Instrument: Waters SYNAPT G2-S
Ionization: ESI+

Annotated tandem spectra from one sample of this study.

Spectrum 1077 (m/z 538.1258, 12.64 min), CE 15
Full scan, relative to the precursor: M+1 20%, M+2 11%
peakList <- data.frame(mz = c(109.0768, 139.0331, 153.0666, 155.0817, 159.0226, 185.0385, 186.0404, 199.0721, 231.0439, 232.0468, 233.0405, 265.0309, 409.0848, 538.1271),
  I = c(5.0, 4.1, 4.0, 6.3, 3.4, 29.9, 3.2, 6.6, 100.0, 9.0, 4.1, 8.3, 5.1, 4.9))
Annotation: Likely formula C18H27N5O10S2 ([M+H]+, ion C18H28N5O10S2+).
Assigned peaks: 538.1271 = precursor; 265.0309 = C7H9N2O9+; 199.0721 = C8H11N2O4+; 185.0385 = C7H9N2O2S+; 155.0817 = C7H11N2O2+; 139.0331 = C6H7N2S+; 109.0768 = C6H9N2+

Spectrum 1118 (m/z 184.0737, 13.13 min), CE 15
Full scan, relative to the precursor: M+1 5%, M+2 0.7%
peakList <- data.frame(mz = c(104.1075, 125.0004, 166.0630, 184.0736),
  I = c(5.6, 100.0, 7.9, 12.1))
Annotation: The ion is C5H15NO4P+. Possibly formed in the source.
Assigned peaks: 184.0736 = precursor; 166.0630 = C5H13NO3P+ (loss of H2O); 125.0004 = C2H6O4P+ (loss of C3H9N); 104.1075 = C5H14NO+ (loss of HPO3)

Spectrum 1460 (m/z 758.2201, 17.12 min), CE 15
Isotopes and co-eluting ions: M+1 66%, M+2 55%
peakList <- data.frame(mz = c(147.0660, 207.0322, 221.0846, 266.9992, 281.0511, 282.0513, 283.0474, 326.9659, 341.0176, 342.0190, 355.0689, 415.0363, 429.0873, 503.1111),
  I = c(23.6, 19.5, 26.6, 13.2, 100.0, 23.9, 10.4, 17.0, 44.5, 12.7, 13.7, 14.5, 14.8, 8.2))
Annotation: Unknown.

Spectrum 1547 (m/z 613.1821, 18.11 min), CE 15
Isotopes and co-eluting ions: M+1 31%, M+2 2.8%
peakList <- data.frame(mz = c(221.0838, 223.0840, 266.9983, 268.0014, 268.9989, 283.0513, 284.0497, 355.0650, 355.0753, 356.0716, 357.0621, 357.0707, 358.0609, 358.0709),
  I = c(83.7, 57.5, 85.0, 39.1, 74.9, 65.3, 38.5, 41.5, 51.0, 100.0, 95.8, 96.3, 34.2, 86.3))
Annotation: Not annotated.

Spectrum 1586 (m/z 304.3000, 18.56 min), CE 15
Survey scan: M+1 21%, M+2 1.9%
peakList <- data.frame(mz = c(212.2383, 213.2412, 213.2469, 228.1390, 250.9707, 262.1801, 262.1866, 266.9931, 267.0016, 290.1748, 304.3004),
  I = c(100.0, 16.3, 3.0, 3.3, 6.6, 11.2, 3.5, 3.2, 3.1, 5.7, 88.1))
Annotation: Benzododecinium, CCCCCCCCCCCC[N+](C)(C)Cc1ccccc1 or a close isomer (C21H38N, [M]+).
Candidates for C21H38N [M]+, with the chance of each: Benzododecinium, CCCCCCCCCCCC[N+](C)(C)Cc1ccccc1 0.95; something else 0.05
Assigned peaks: 304.3004 = precursor; 212.2383 = C14H30N+ (loss of C7H8)

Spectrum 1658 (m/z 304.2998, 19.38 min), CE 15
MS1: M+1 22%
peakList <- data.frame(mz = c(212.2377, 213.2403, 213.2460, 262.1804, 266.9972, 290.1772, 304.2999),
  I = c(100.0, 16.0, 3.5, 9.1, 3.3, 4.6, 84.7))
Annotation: Benzododecinium, CCCCCCCCCCCC[N+](C)(C)Cc1ccccc1 or a close isomer (C21H38N, [M]+).
Candidates for C21H38N [M]+, with the chance of each: Benzododecinium, CCCCCCCCCCCC[N+](C)(C)Cc1ccccc1 0.96; something else 0.04
Assigned peaks: 304.2999 = precursor; 212.2377 = C14H30N+ (loss of C7H8)
